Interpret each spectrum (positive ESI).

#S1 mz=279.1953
81.070 37 C6H9+
95.086 66 C7H11+
107.086 41 C8H11+
109.101 74 C8H13+
119.086 45 C9H11+
121.101 57
123.081 100
133.101 29
137.096 52
145.101 31
161.132 46 C12H17+
163.112 45 C11H15O+
179.107 62 C11H15O2+
183.102 29
185.133 41
203.143 46 C14H19O+ (loss of C3H8O2)
261.185 37 C17H25O2+ (loss of H2O)
279.195 40 C17H27O3+ (precursor)
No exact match. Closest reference: 5-hydroxyculmorin, CC1(C)C(O)CCC2(C)C3C(O)CC2(C)C(O)C31 ([M+H-H2O]+ 237.1849), shifted by +42.0106 (+C2H2O). Ion formula C17H27O3+. The link is tentative. It comes off at 9.3 min.

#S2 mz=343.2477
81.070 33 C6H9+
83.086 33 C6H11+
95.086 60 C7H11+
97.102 42 C7H13+
107.086 47 C8H11+
109.102 100 C8H13+
111.044 31 C6H7O2+
121.101 50
123.081 27
123.117 46 C9H15+
125.096 39 C8H13O+
135.117 25
143.107 28 C8H15O2+
149.133 27 C11H17+
251.237 21 C17H31O+ (loss of C2H4O4)
261.221 22 C18H29O+ (loss of CH6O4)
279.232 55 C18H31O2+ (loss of CH2O2 + H2O)
289.216 28 C19H29O2+ (loss of 3 H2O)
Likely formula C19H34O5 ([M+H]+, ion C19H35O5+). It comes off at 9.6 min.
Possible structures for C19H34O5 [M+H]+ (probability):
  28% 2,2,14,14-tetramethyl-8-oxopentadecanedioic acid, CC(C)(CCCCCC(=O)CCCCCC(C)(C)C(=O)O)C(=O)O
  72% something else

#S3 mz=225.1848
81.070 9 C6H9+
83.086 8 C6H11+
85.065 12 C5H9O+
93.070 9 C7H9+
95.086 19 C7H11+
107.086 25 C8H11+
109.102 36 C8H13+
119.086 19 C9H11+
121.101 17
123.081 6
123.117 13 C9H15+
133.101 12
147.117 11 C11H15+ (loss of C3H10O2)
149.133 100 C11H17+ (loss of C3H8O2)
165.127 5 C11H17O+ (loss of C3H8O)
189.164 14 C14H21+ (loss of 2 H2O)
207.138 10
207.174 5 C14H23O+ (loss of H2O)
Likely formula C14H24O2 ([M+H]+, ion C14H25O2+). It comes off at 9.4 min.

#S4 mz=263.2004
81.071 40 C6H9+
93.070 32 C7H9+
95.086 75 C7H11+
107.086 61 C8H11+
109.102 84 C8H13+
119.086 44 C9H11+
121.101 68
123.081 100
123.117 48 C9H15+
133.101 44
135.117 36
137.096 90
147.117 37 C11H15+
205.123 35 C13H17O2+ (loss of C4H10)
227.179 30 C17H23+ (loss of 2 H2O)
245.154 28
245.190 56 C17H25O+ (loss of H2O)
263.201 81 C17H27O2+ (precursor)
Ion formula C17H27O2+; adduct and structure open. Possibly formed in the source. It comes off at 9.6 min.

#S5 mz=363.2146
81.071 6 C6H9+
93.070 5 C7H9+
95.086 10 C7H11+
97.065 6 C6H9O+
107.086 9 C8H11+
109.065 8 C7H9O+
109.102 11 C8H13+
119.086 7 C9H11+
121.101 9
123.081 16
133.101 8
135.081 5
137.096 6
149.096 5
275.198 30 C16H28NaO2+ (loss of C3H4O3)
301.214 10 C18H30NaO2+ (loss of CH2O3)
345.205 21 C19H30NaO4+ (loss of H2O)
363.214 100 C19H32NaO5+ (precursor)
Ion formula C19H32NaO5+; adduct and structure open. This ion alone may not settle the call. It comes off at 9.2 min.

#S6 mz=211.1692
81.071 22 C6H9+
85.065 20 C5H9O+
93.070 14 C7H9+
95.086 100 C7H11+
97.102 9 C7H13+
107.086 25 C8H11+
109.102 30 C8H13+
111.117 21 C8H15+
119.086 26
123.117 10 C9H15+ (loss of C4H8O2)
133.101 27
135.117 88
147.117 9 C11H15+ (loss of C2H8O2)
151.112 42 C10H15O+ (loss of C3H8O)
151.148 13 C11H19+ (loss of C2H4O2)
153.127 13 C10H17O+ (loss of C3H6O)
175.148 42 C13H19+ (loss of 2 H2O)
193.159 12 C13H21O+ (loss of H2O)
Likely formula C13H22O2 ([M+H]+, ion C13H23O2+). It comes off at 8.9 min.

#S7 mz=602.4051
109.065 3 C7H9O+
123.081 4
152.143 10 C10H18N+
164.143 4 C11H18N+
182.154 7 C11H20NO+
224.165 6 C13H22NO2+
436.394 32 C31H50N+
438.373 9 C30H48NO+
462.151 3
480.384 22 C32H50NO2+
496.415 12
498.394 65 C32H52NO3+
540.405 15 C34H54NO4+ (loss of CH2O3)
548.143 4
558.416 30 C34H56NO5+ (loss of CO2)
566.153 5
584.395 10 C35H54NO6+ (loss of H2O)
602.406 100 C35H56NO7+ (precursor)
Tentative composition C35H56NO7+. It comes off at 8.9 min.

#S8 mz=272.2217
95.086 12 C7H11+
107.086 17 C8H11+
109.101 31 C8H13+
113.060 13 C6H9O2+
121.101 16
135.117 11
137.096 8
151.112 8
161.132 11 C12H17+
175.148 7 C13H19+ (loss of C2H11NO3)
177.128 7 C12H17O+ (loss of C3H13NO2)
177.164 16 C13H21+ (loss of C2H9NO3)
179.143 12 C12H19O+ (loss of C3H11NO2)
191.179 48 C14H23+ (loss of CH7NO3)
201.164 7 C15H21+ (loss of H9NO3)
219.174 33 C15H23O+ (loss of 2 H2O + NH3)
237.185 100 C15H25O2+ (loss of H2O + NH3)
255.195 31 C15H27O3+ (loss of NH3)
Likely formula C15H26O3 ([M+NH4]+, ion C15H30NO3+). It comes off at 9.1 min.

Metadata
Source given for the study: environmental samples
Acquired on: Q Exactive
Method: positive mode
Material: seawater dissolved organic matter
Extract: PPL solid-phase extraction
Dataset: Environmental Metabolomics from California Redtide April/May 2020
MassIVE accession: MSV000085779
